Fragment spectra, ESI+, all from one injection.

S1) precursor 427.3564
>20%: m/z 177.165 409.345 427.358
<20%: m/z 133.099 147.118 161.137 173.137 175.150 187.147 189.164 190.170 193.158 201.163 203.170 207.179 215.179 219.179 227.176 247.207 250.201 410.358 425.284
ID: The ion is C29H47O2+. (p = 0.99). It comes off at 9.7 min.
Fragment ions: 427.358 C29H47O2+ precursor; 409.345 C29H45O+ (loss of H2O); 247.207 C17H27O+ (loss of C12H20O); 215.179 C16H23+; 201.163 C15H21+; 193.158 C13H21O+; 189.164 C14H21+; 187.147 C14H19+; 177.165 C13H21+

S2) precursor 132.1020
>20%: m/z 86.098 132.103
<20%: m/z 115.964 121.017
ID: Likely formula C6H13NO2 ([M+H]+, ion C6H14NO2+). Class: Carboxylic acids and derivatives. (p = 0.98). It comes off at 9.2 min.
Fragment ions: 132.103 C6H14NO2+ precursor; 86.098 C5H12N+ (loss of CH2O2)
Ranked candidates for C6H13NO2 [M+H]+: Isoleucine, CCC(C)C(N)C(=O)O 0.34; Leucine, CC(C)CC(N)C(=O)O 0.04; none of these 0.62

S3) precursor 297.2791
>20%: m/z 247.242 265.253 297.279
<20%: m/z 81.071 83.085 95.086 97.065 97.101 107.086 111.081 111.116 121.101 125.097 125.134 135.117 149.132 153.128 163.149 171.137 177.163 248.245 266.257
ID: The ion is C19H37O2+. Class: Fatty Acyls. (p = 1.00). It comes off at 9.7 min.
Fragment ions: 297.279 C19H37O2+ precursor; 265.253 C18H33O+ (loss of CH4O); 247.242 C18H31+ (loss of CH6O2); 171.137 C10H19O2+ (loss of C9H18); 163.149 C12H19+ (loss of C7H18O2); 153.128 C10H17O+ (loss of C9H20O); 149.132 C11H17+ (loss of C8H20O2); 135.117 C10H15+ (loss of C9H22O2); 125.097 C8H13O+ (loss of C11H24O); 121.101 C9H13+ (loss of C10H24O2); 111.116 C8H15+ (loss of C11H22O2); 111.081 C7H11O+ (loss of C12H26O); 107.086 C8H11+ (loss of C11H26O2); 97.101 C7H13+; 97.065 C6H9O+; 95.086 C7H11+; 83.085 C6H11+; 81.071 C6H9+

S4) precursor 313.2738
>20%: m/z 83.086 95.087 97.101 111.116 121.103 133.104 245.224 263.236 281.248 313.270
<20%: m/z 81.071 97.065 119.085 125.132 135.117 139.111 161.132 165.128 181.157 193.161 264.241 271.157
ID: The ion is C19H37O3+. (p = 1.00). It comes off at 8.8 min.
Fragment ions: 313.270 C19H37O3+ precursor; 281.248 C18H33O2+ (loss of CH4O); 263.236 C18H31O+ (loss of CH6O2); 181.157 C12H21O+ (loss of C7H16O2); 165.128 C11H17O+ (loss of C8H20O2); 161.132 C12H17+ (loss of C7H20O3); 139.111 C9H15O+ (loss of C10H22O2); 135.117 C10H15+ (loss of C9H22O3); 125.132 C9H17+ (loss of C10H20O3); 119.085 C9H11+ (loss of C10H26O3); 111.116 C8H15+; 97.101 C7H13+; 97.065 C6H9O+; 95.087 C7H11+; 83.086 C6H11+; 81.071 C6H9+

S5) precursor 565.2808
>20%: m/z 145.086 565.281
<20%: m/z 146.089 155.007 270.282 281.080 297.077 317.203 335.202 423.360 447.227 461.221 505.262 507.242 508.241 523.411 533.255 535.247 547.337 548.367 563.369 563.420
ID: Unassigned. It comes off at 9.4 min.

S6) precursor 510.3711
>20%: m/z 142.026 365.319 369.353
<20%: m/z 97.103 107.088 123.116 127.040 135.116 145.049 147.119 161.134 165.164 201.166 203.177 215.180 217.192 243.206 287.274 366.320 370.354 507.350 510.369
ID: C29H52NO4P, [M+H]+: CC(C)CCCC(C)C1CCC2C3CC=C4CC(OP(=O)(O)OCCN)CCC4(C)C3CCC12C or an isomer (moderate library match). It comes off at 9.1 min.
Fragment ions: 510.369 C29H53NO4P+ precursor; 369.353 C27H45+ (loss of C2H8NO4P); 287.274 C21H35+; 215.180 C16H23+; 165.164 C12H21+; 161.134 C12H17+; 142.026 C2H9NO4P+; 135.116 C10H15+; 123.116 C9H15+

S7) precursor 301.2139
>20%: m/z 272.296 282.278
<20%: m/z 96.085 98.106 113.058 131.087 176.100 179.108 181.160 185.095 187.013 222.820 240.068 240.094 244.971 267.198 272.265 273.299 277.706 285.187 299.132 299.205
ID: Unknown. It comes off at 9.0 min.

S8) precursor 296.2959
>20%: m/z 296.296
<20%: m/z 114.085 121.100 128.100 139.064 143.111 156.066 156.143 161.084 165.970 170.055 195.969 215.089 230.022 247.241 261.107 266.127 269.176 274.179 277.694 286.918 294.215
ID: No annotation. It comes off at 9.8 min.

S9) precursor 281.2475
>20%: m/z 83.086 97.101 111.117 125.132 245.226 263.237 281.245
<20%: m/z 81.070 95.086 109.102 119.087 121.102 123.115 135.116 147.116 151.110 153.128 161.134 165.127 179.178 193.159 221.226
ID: The ion is C18H33O2+. (p = 1.00). It comes off at 9.6 min.
Fragment ions: 281.245 C18H33O2+ precursor; 263.237 C18H31O+ (loss of H2O); 245.226 C18H29+ (loss of 2 H2O); 221.226 C16H29+ (loss of C2H4O2); 193.159 C13H21O+ (loss of C5H12O); 179.178 C13H23+ (loss of C5H10O2); 165.127 C11H17O+ (loss of C7H16O); 153.128 C10H17O+ (loss of C8H16O); 151.110 C10H15O+ (loss of C8H18O); 147.116 C11H15+ (loss of C7H18O2); 135.116 C10H15+ (loss of C8H18O2); 125.132 C9H17+ (loss of C9H16O2); 121.102 C9H13+ (loss of C9H20O2); 111.117 C8H15+ (loss of C10H18O2); 109.102 C8H13+ (loss of C10H20O2); 97.101 C7H13+ (loss of C11H20O2); 95.086 C7H11+ (loss of C11H22O2); 83.086 C6H11+ (loss of C12H22O2); 81.070 C6H9+

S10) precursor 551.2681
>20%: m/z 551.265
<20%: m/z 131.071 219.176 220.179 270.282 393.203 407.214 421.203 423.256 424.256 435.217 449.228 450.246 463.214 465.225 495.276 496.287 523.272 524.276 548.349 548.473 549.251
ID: No confident match or formula. It comes off at 9.2 min.

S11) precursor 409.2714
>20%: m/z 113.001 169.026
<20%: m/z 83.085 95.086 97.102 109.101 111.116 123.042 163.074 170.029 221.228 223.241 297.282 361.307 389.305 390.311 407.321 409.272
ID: Not annotated. It comes off at 9.0 min.

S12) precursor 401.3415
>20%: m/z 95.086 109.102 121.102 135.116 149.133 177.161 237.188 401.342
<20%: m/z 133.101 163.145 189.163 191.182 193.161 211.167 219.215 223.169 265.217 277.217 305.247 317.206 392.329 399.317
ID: The ion is C27H45O2+. (p = 0.98). It comes off at 9.4 min.
Fragment ions: 401.342 C27H45O2+ precursor; 305.247 C20H33O2+ (loss of C7H12); 277.217 C18H29O2+ (loss of C9H16); 265.217 C17H29O2+ (loss of C10H16); 223.169 C14H23O2+ (loss of C13H22); 189.163 C14H21+; 149.133 C11H17+; 135.116 C10H15+; 133.101 C10H13+; 121.102 C9H13+; 109.102 C8H13+; 95.086 C7H11+

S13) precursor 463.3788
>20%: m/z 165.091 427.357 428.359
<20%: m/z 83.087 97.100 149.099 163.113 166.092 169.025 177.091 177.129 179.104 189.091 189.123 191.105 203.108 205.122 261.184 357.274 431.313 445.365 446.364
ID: The ion is C29H51O4+. (p = 1.00). It comes off at 9.8 min.
Fragment ions: 445.365 C29H49O3+ (loss of H2O); 427.357 C29H47O2+ (loss of 2 H2O); 205.122 C13H17O2+; 191.105 C12H15O2+; 177.091 C11H13O2+; 165.091 C10H13O2+; 163.113 C11H15O+

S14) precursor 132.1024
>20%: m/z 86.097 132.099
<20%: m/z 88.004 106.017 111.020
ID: Likely formula C6H13NO2 ([M+H]+, ion C6H14NO2+). Class: Carboxylic acids and derivatives. (p = 0.96). It comes off at 9.2 min.
Fragment ions: 86.097 C5H12N+ (loss of CH2O2)
Ranked candidates for C6H13NO2 [M+H]+: Isoleucine, CCC(C)C(N)C(=O)O 0.30; Leucine, CC(C)CC(N)C(=O)O 0.04; none of these 0.66

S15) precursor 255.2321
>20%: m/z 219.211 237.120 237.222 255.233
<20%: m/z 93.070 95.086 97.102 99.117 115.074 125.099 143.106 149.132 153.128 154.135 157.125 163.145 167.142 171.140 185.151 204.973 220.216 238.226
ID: The ion is C16H31O2+. (p = 1.00). It comes off at 9.3 min.
Fragment ions: 255.233 C16H31O2+ precursor; 237.222 C16H29O+ (loss of H2O); 219.211 C16H27+ (loss of 2 H2O); 167.142 C11H19O+ (loss of C5H12O); 153.128 C10H17O+ (loss of C6H14O); 143.106 C8H15O2+ (loss of C8H16); 115.074 C6H11O2+ (loss of C10H20); 99.117 C7H15+ (loss of C9H16O2); 97.102 C7H13+ (loss of C9H18O2); 95.086 C7H11+ (loss of C9H20O2); 93.070 C7H9+ (loss of C9H22O2)

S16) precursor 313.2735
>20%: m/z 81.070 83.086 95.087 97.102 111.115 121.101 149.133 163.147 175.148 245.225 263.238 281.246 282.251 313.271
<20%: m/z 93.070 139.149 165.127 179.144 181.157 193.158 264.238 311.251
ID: The ion is C19H37O3+. (p = 1.00). It comes off at 8.9 min.
Fragment ions: 313.271 C19H37O3+ precursor; 281.246 C18H33O2+ (loss of CH4O); 263.238 C18H31O+ (loss of CH6O2); 245.225 C18H29+ (loss of CH8O3); 181.157 C12H21O+ (loss of C7H16O2); 165.127 C11H17O+ (loss of C8H20O2); 163.147 C12H19+ (loss of C7H18O3); 149.133 C11H17+ (loss of C8H20O3); 139.149 C10H19+ (loss of C9H18O3); 121.101 C9H13+ (loss of C10H24O3); 97.102 C7H13+; 95.087 C7H11+; 93.070 C7H9+; 83.086 C6H11+; 81.070 C6H9+

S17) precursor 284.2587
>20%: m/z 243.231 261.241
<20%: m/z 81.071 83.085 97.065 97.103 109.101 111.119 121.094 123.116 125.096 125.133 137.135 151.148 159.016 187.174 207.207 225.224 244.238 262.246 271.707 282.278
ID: The ion is C17H34NO2+. This ion alone may not settle the call. (p = 0.91). It comes off at 9.4 min.
Fragment ions: 243.231 C15H31O2+ (loss of C2H3N); 151.148 C11H19+ (loss of C6H15NO2); 125.133 C9H17+ (loss of C8H17NO2); 125.096 C8H13O+ (loss of C9H21NO); 123.116 C9H15+ (loss of C8H19NO2); 109.101 C8H13+ (loss of C9H21NO2); 97.065 C6H9O+ (loss of C11H25NO); 83.085 C6H11+

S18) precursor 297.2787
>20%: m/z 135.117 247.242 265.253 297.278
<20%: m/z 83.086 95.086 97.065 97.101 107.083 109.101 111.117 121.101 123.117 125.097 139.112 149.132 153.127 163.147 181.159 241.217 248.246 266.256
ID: The ion is C19H37O2+. (p = 1.00). It comes off at 9.6 min.
Fragment ions: 297.278 C19H37O2+ precursor; 265.253 C18H33O+ (loss of CH4O); 247.242 C18H31+ (loss of CH6O2); 241.217 C15H29O2+ (loss of C4H8); 181.159 C12H21O+ (loss of C7H16O); 163.147 C12H19+ (loss of C7H18O2); 153.127 C10H17O+ (loss of C9H20O); 149.132 C11H17+ (loss of C8H20O2); 139.112 C9H15O+ (loss of C10H22O); 135.117 C10H15+ (loss of C9H22O2); 125.097 C8H13O+ (loss of C11H24O); 123.117 C9H15+ (loss of C10H22O2); 121.101 C9H13+ (loss of C10H24O2); 111.117 C8H15+ (loss of C11H22O2); 109.101 C8H13+ (loss of C11H24O2); 97.101 C7H13+; 97.065 C6H9O+; 95.086 C7H11+; 83.086 C6H11+

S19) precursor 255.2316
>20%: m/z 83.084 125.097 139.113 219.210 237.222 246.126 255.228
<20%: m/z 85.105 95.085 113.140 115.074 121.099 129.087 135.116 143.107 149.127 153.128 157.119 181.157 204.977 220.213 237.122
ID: The ion is C16H31O2+. (p = 1.00). It comes off at 9.2 min.
Fragment ions: 237.222 C16H29O+ (loss of H2O); 219.210 C16H27+ (loss of 2 H2O); 181.157 C12H21O+ (loss of C4H10O); 153.128 C10H17O+ (loss of C6H14O); 143.107 C8H15O2+ (loss of C8H16); 135.116 C10H15+ (loss of C6H16O2); 125.097 C8H13O+ (loss of C8H18O); 115.074 C6H11O2+ (loss of C10H20); 95.085 C7H11+ (loss of C9H20O2)

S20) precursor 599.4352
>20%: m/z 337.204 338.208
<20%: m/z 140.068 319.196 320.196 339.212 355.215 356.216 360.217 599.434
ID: Not annotated. It comes off at 9.6 min.

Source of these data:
Organism: Mus musculus
Acquired on: maXis
Material: cecum
Treatment: Streptococcus with PIC
Study: CalTech murine model autism study
